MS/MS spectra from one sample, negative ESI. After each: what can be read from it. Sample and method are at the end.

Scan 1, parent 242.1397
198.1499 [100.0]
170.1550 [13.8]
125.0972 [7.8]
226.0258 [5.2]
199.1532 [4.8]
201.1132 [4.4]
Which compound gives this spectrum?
C12H20NO4-; most likely C12H21NO4 as [M-H]-. No structure assigned. Likely class: Carboxylic acids and derivatives. (p = 0.96). Collision energy 27.5.
Peak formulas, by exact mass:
- m/z 201.1132 C10H17O4-
- m/z 198.1499 C11H20NO2-
- m/z 170.1550 C10H20NO-
- m/z 125.0972 C8H13O-

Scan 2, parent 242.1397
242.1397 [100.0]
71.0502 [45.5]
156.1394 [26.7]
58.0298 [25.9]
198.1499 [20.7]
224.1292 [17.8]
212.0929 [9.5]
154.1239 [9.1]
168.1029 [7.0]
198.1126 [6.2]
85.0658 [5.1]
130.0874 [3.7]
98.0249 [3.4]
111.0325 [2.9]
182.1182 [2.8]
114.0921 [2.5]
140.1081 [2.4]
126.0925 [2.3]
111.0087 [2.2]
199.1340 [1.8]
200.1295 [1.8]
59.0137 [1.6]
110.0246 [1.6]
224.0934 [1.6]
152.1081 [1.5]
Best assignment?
The ion is C12H20NO4-. (p = 0.99). Collision energy 27.5.
Peak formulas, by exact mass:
- m/z 242.1397 C12H20NO4- precursor
- m/z 224.1292 C12H18NO3-
- m/z 212.0929 C10H14NO4-
- m/z 198.1499 C11H20NO2-
- m/z 182.1182 C10H16NO2-
- m/z 168.1029 C9H14NO2-
- m/z 156.1394 C9H18NO-
- m/z 154.1239 C9H16NO-
- m/z 140.1081 C8H14NO-
- m/z 130.0874 C6H12NO2-
- m/z 126.0925 C7H12NO-
- m/z 114.0921 C6H12NO-
- m/z 111.0087 C5H3O3-
- m/z 98.0249 C4H4NO2-
- m/z 85.0658 C5H9O-
- m/z 71.0502 C4H7O-
- m/z 58.0298 C2H4NO-

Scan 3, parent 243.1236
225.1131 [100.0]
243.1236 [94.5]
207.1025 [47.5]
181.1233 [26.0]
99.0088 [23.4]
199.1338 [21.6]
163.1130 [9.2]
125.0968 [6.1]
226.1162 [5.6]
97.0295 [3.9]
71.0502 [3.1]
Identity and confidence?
[M-H]- of 4-Oxododecanedioic acid (C12H20O5); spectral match. O=C(O)CCCCCCCC(=O)CCC(=O)O Lipid shorthand: FA 12:2;O3. Class: Organic acids and derivatives / Keto acids and derivatives. Collision energy 27.5.
Peak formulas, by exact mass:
- m/z 243.1236 C12H19O5- precursor
- m/z 225.1131 C12H17O4-
- m/z 207.1025 C12H15O3-
- m/z 199.1338 C11H19O3-
- m/z 181.1233 C11H17O2-
- m/z 163.1130 C11H15O-
- m/z 125.0968 C8H13O-
- m/z 99.0088 C4H3O3- (*C(=O)CCC(=O)O)
- m/z 97.0295 C5H5O2-
- m/z 71.0502 C4H7O-

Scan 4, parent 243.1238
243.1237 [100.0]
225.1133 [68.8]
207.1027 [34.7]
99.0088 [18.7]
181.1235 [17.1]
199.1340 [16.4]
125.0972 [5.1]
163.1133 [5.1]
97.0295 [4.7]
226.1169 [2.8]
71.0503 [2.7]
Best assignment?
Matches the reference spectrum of 4-Oxododecanedioic acid. Formula C12H20O5, ion [M-H]-, structure O=C(O)CCCCCCCC(=O)CCC(=O)O. Compound class: Organic acids and derivatives / Keto acids and derivatives. Collision energy 27.5.
Peak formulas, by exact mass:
- m/z 243.1237 C12H19O5- precursor
- m/z 225.1133 C12H17O4-
- m/z 207.1027 C12H15O3-
- m/z 199.1340 C11H19O3-
- m/z 181.1235 C11H17O2-
- m/z 163.1133 C11H15O-
- m/z 125.0972 C8H13O-
- m/z 99.0088 C4H3O3- (*C(=O)CCC(=O)O)
- m/z 97.0295 C5H5O2-
- m/z 71.0503 C4H7O-

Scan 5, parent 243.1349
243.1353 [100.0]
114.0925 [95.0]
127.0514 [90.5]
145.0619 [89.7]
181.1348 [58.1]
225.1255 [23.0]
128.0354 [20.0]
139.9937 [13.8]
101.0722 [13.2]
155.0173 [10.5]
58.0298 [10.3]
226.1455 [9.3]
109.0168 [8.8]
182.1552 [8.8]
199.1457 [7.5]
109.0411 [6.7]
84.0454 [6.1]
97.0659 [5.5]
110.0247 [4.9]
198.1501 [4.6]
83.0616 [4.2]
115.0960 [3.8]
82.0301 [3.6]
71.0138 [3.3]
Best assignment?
The ion is C11H19N2O4-. Likely class: Carboxylic acids and derivatives. (p = 1.00). Collision energy 27.5.
Peak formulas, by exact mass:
- m/z 243.1353 C11H19N2O4- precursor
- m/z 225.1255 C11H17N2O3-
- m/z 199.1457 C10H19N2O2-
- m/z 181.1348 C10H17N2O-
- m/z 145.0619 C5H9N2O3-
- m/z 128.0354 C5H6NO3-
- m/z 127.0514 C5H7N2O2-
- m/z 114.0925 C6H12NO-
- m/z 110.0247 C5H4NO2-
- m/z 109.0411 C5H5N2O-
- m/z 101.0722 C4H9N2O-
- m/z 97.0659 C6H9O-
- m/z 84.0454 C4H6NO-
- m/z 83.0616 C4H7N2-
- m/z 58.0298 C2H4NO-

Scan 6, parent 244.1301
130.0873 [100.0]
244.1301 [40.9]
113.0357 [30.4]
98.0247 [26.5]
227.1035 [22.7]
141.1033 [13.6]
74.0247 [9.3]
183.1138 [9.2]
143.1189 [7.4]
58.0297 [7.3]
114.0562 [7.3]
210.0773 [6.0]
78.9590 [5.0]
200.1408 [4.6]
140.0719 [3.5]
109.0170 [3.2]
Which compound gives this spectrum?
The ion is C10H18N3O4-. Likely class: Carboxylic acids and derivatives. (p = 1.00). Collision energy 27.5.
Peak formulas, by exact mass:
- m/z 244.1301 C10H18N3O4- precursor
- m/z 227.1035 C10H15N2O4-
- m/z 200.1408 C9H18N3O2-
- m/z 183.1138 C9H15N2O2-
- m/z 143.1189 C7H15N2O-
- m/z 141.1033 C7H13N2O-
- m/z 130.0873 C6H12NO2-
- m/z 114.0562 C5H8NO2-
- m/z 113.0357 C4H5N2O2-
- m/z 98.0247 C4H4NO2-
- m/z 74.0247 C2H4NO2-
- m/z 58.0297 C2H4NO-

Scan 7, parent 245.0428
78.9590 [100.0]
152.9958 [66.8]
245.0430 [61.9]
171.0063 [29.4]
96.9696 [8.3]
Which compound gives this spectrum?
The ion is C6H14O8P-. (p = 1.00). Collision energy 27.5.
Peak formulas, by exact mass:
- m/z 245.0430 C6H14O8P- precursor
- m/z 171.0063 C3H8O6P-
- m/z 152.9958 C3H6O5P-
- m/z 96.9696 H2O4P-
- m/z 78.9590 O3P-

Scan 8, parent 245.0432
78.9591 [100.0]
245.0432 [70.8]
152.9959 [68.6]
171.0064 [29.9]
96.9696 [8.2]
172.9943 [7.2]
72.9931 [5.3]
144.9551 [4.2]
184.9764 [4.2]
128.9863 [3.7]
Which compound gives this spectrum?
The ion is C6H14O8P-. (p = 1.00). Collision energy 27.5.
Peak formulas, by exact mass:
- m/z 245.0432 C6H14O8P- precursor
- m/z 171.0064 C3H8O6P-
- m/z 152.9959 C3H6O5P-
- m/z 144.9551 H2O7P-
- m/z 96.9696 H2O4P-
- m/z 78.9591 O3P-
- m/z 72.9931 C2HO3-

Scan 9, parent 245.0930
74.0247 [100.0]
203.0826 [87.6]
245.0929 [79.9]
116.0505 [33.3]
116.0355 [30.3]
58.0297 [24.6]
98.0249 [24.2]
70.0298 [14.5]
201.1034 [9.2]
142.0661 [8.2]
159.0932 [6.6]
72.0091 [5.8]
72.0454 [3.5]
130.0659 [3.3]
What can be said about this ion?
Neutral formula C13H14N2O3 ([M-H]-); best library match N-Acetyltryptophan, SMILES c1cccc2[nH]cc(CC(NC(C)=O)C(=O)O)c12. Class: Organic acids and derivatives > Carboxylic acids and derivatives. Collision energy 27.5.
Peak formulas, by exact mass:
- m/z 245.0929 C13H13N2O3- precursor
- m/z 203.0826 C11H11N2O2-
- m/z 201.1034 C12H13N2O-
- m/z 159.0932 C10H11N2-
- m/z 142.0661 C10H8N-
- m/z 130.0659 C9H8N- (*Cc1c[nH]c2ccccc12)
- m/z 116.0505 C8H6N- (*c1c[nH]c2ccccc12)
- m/z 116.0355 C4H6NO3- (*C(NC(C)=O)C(=O)O)
- m/z 98.0249 C4H4NO2-
- m/z 74.0247 C2H4NO2- glycinate
- m/z 72.0454 C3H6NO-
- m/z 72.0091 C2H2NO2-
- m/z 70.0298 C3H4NO-
- m/z 58.0297 C2H4NO-

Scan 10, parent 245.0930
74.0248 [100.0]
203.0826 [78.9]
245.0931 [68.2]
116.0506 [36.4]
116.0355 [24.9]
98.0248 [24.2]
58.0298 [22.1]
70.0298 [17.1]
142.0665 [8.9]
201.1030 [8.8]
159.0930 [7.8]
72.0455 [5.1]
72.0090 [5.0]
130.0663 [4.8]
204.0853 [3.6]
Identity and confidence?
Putatively N-Acetyltryptophan (C13H14N2O3, [M-H]-): CC(=O)NC(Cc1c[nH]c2ccccc12)C(=O)O. Compound class: Organic acids and derivatives > Carboxylic acids and derivatives. Collision energy 27.5.
Peak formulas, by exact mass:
- m/z 245.0931 C13H13N2O3- precursor
- m/z 203.0826 C11H11N2O2-
- m/z 201.1030 C12H13N2O-
- m/z 159.0930 C10H11N2-
- m/z 142.0665 C10H8N-
- m/z 130.0663 C9H8N- (*Cc1c[nH]c2ccccc12)
- m/z 116.0506 C8H6N- (*c1c[nH]c2ccccc12)
- m/z 116.0355 C4H6NO3- (*C(NC(C)=O)C(=O)O)
- m/z 98.0248 C4H4NO2-
- m/z 74.0248 C2H4NO2- glycinate
- m/z 72.0455 C3H6NO-
- m/z 72.0090 C2H2NO2-
- m/z 70.0298 C3H4NO-
- m/z 58.0298 C2H4NO-

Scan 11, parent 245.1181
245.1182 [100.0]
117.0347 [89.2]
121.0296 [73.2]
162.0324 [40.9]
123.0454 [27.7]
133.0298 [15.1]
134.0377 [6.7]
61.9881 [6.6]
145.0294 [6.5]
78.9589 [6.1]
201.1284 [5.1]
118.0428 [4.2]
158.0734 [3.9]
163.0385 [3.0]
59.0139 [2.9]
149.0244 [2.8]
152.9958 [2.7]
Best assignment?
C15H17O3-; most likely C15H18O3 as [M-H]-. No structure assigned. Likely class: Cinnamic acids and derivatives. (p = 0.99). Collision energy 27.5.
Peak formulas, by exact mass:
- m/z 245.1182 C15H17O3- precursor
- m/z 201.1284 C14H17O-
- m/z 162.0324 C9H6O3-•
- m/z 145.0294 C9H5O2-
- m/z 133.0298 C8H5O2-
- m/z 123.0454 C7H7O2-
- m/z 121.0296 C7H5O2-
- m/z 117.0347 C8H5O-
Structure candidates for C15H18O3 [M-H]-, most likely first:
- CCCC=CCOC(=O)C=Cc1ccc(O)cc1 (in silico) 0.13
- something else 0.87

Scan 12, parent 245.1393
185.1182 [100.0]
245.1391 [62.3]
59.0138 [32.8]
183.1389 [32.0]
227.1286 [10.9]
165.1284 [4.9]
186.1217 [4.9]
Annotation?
The ion is C12H21O5-. Likely class: Hydroxy acids and derivatives. (p = 1.00). Collision energy 27.5.
Peak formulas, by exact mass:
- m/z 245.1391 C12H21O5- precursor
- m/z 227.1286 C12H19O4-
- m/z 185.1182 C10H17O3-
- m/z 183.1389 C11H19O2-
- m/z 165.1284 C11H17O-
- m/z 59.0138 C2H3O2-

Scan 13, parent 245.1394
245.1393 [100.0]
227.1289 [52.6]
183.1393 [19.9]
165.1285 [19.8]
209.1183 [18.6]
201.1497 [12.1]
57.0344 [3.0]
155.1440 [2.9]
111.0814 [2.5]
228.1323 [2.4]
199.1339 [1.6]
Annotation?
The ion is C12H21O5-. (p = 1.00). Collision energy 27.5.
Peak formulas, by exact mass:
- m/z 245.1393 C12H21O5- precursor
- m/z 227.1289 C12H19O4-
- m/z 209.1183 C12H17O3-
- m/z 201.1497 C11H21O3-
- m/z 183.1393 C11H19O2-
- m/z 165.1285 C11H17O-
- m/z 155.1440 C10H19O-
- m/z 111.0814 C7H11O-
- m/z 57.0344 C3H5O-

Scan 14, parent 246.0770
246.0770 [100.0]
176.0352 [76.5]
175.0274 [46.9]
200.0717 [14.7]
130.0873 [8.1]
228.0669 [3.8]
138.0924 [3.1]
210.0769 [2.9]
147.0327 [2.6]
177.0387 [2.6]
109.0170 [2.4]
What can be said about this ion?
Level 4: C13H12NO4-. Collision energy 27.5.
Peak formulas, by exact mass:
- m/z 246.0770 C13H12NO4- precursor
- m/z 228.0669 C13H10NO3-
- m/z 200.0717 C12H10NO2-
- m/z 176.0352 C9H6NO3-
- m/z 175.0274 C9H5NO3-•

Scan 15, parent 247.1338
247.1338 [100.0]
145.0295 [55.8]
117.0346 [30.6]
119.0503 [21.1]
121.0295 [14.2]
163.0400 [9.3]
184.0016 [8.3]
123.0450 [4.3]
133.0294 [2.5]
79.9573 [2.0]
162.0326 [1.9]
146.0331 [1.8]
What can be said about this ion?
The ion is C15H19O3-. Likely class: Cinnamic acids and derivatives. (p = 1.00). Collision energy 27.5.
Peak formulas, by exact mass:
- m/z 247.1338 C15H19O3- precursor
- m/z 163.0400 C9H7O3-
- m/z 145.0295 C9H5O2-
- m/z 133.0294 C8H5O2-
- m/z 123.0450 C7H7O2-
- m/z 121.0295 C7H5O2-
- m/z 119.0503 C8H7O-
- m/z 117.0346 C8H5O-

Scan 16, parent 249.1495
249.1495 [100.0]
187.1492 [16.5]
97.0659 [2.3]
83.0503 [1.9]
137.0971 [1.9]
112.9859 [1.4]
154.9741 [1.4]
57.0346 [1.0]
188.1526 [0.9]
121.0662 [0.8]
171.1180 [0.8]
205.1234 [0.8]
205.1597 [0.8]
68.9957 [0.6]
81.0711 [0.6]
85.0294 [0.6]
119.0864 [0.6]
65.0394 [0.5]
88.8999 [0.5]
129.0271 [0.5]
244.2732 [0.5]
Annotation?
The ion is C15H21O3-. Likely class: Prenol lipids. (p = 1.00). Collision energy 27.5.
Peak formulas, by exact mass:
- m/z 249.1495 C15H21O3- precursor
- m/z 205.1597 C14H21O-
- m/z 205.1234 C13H17O2-
- m/z 187.1492 C14H19-
- m/z 171.1180 C13H15-
- m/z 137.0971 C9H13O-
- m/z 121.0662 C8H9O-
- m/z 97.0659 C6H9O-
- m/z 83.0503 C5H7O-
- m/z 57.0346 C3H5O-

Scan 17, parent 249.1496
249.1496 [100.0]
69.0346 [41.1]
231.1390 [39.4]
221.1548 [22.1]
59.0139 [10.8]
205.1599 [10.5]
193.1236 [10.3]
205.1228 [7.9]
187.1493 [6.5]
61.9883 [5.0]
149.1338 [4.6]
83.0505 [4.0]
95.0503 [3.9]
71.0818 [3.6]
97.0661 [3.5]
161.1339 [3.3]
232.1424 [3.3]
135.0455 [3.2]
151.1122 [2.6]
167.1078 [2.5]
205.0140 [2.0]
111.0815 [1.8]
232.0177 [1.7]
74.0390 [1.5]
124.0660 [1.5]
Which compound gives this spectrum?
The ion is C15H21O3-. Likely class: Fatty Acyls. (p = 1.00). Collision energy 27.5.
Peak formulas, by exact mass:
- m/z 249.1496 C15H21O3- precursor
- m/z 231.1390 C15H19O2-
- m/z 221.1548 C14H21O2-
- m/z 205.1599 C14H21O-
- m/z 193.1236 C12H17O2-
- m/z 187.1493 C14H19-
- m/z 167.1078 C10H15O2-
- m/z 161.1339 C12H17-
- m/z 149.1338 C11H17-
- m/z 135.0455 C8H7O2-
- m/z 111.0815 C7H11O-
- m/z 97.0661 C6H9O-
- m/z 95.0503 C6H7O-
- m/z 83.0505 C5H7O-
- m/z 69.0346 C4H5O-
- m/z 59.0139 C2H3O2-

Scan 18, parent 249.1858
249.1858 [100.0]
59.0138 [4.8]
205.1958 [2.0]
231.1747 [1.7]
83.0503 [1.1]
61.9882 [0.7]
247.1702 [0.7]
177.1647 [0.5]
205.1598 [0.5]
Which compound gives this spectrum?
The ion is C16H25O2-. Likely class: Fatty Acyls. (p = 1.00). Collision energy 27.5.
Peak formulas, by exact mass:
- m/z 249.1858 C16H25O2- precursor
- m/z 205.1958 C15H25-
- m/z 205.1598 C14H21O-
- m/z 177.1647 C13H21-
- m/z 83.0503 C5H7O-
- m/z 59.0138 C2H3O2-

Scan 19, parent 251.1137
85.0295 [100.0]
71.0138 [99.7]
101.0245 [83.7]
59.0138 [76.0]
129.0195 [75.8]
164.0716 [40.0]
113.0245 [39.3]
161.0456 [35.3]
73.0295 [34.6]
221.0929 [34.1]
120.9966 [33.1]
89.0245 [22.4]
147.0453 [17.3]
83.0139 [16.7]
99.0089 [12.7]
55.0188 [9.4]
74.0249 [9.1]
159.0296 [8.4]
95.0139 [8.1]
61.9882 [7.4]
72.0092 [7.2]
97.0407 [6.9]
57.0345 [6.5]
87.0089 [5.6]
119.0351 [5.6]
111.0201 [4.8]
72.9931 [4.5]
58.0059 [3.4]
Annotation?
C10H19O7-; most likely C10H20O7 as [M-H]-. No structure assigned. (p = 0.95). Collision energy 27.5.
Peak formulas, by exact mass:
- m/z 161.0456 C6H9O5-
- m/z 147.0453 C9H7O2-
- m/z 129.0195 C5H5O4-
- m/z 119.0351 C4H7O4-
- m/z 113.0245 C5H5O3-
- m/z 101.0245 C4H5O3-
- m/z 99.0089 C4H3O3-
- m/z 95.0139 C5H3O2-
- m/z 89.0245 C3H5O3-
- m/z 87.0089 C3H3O3-
- m/z 85.0295 C4H5O2-
- m/z 83.0139 C4H3O2-
- m/z 73.0295 C3H5O2-
- m/z 72.9931 C2HO3-
- m/z 71.0138 C3H3O2-
- m/z 59.0138 C2H3O2-
- m/z 57.0345 C3H5O-
- m/z 55.0188 C3H3O-

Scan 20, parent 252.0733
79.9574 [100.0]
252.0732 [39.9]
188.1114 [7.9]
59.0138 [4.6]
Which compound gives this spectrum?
C9H18NO3S2-; most likely C9H19NO3S2 as [M-H]-. No structure assigned. (p = 0.92). Collision energy 27.5.
Peak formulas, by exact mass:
- m/z 252.0732 C9H18NO3S2- precursor
- m/z 188.1114 C9H18NOS-
- m/z 59.0138 C2H3O2-
Structure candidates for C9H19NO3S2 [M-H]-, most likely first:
- O=S(=O)(O)SCCNCCCCC1CC1 (in silico) 0.07
- CCCCN(CCCC)C(=S)S(=O)(=O)O (in silico) 0.05
- O=S(=O)(O)SCCNCCC1CCCC1 (in silico) 0.03
- something else 0.85

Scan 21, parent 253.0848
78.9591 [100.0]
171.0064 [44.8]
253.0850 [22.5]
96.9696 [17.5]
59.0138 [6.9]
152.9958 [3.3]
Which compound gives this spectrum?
C9H18O6P-; most likely C9H19O6P as [M-H]-. No structure assigned. (p = 0.93). Collision energy 27.5.
Peak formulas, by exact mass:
- m/z 253.0850 C9H18O6P- precursor
- m/z 171.0064 C3H8O6P-
- m/z 96.9696 H2O4P-
- m/z 78.9591 O3P-
- m/z 59.0138 C2H3O2-

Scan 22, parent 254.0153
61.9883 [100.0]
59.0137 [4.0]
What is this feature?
Unknown. Collision energy 27.5.

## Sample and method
Species named by the depositors: Lycium chinense
Instrument: Q Exactive
Project: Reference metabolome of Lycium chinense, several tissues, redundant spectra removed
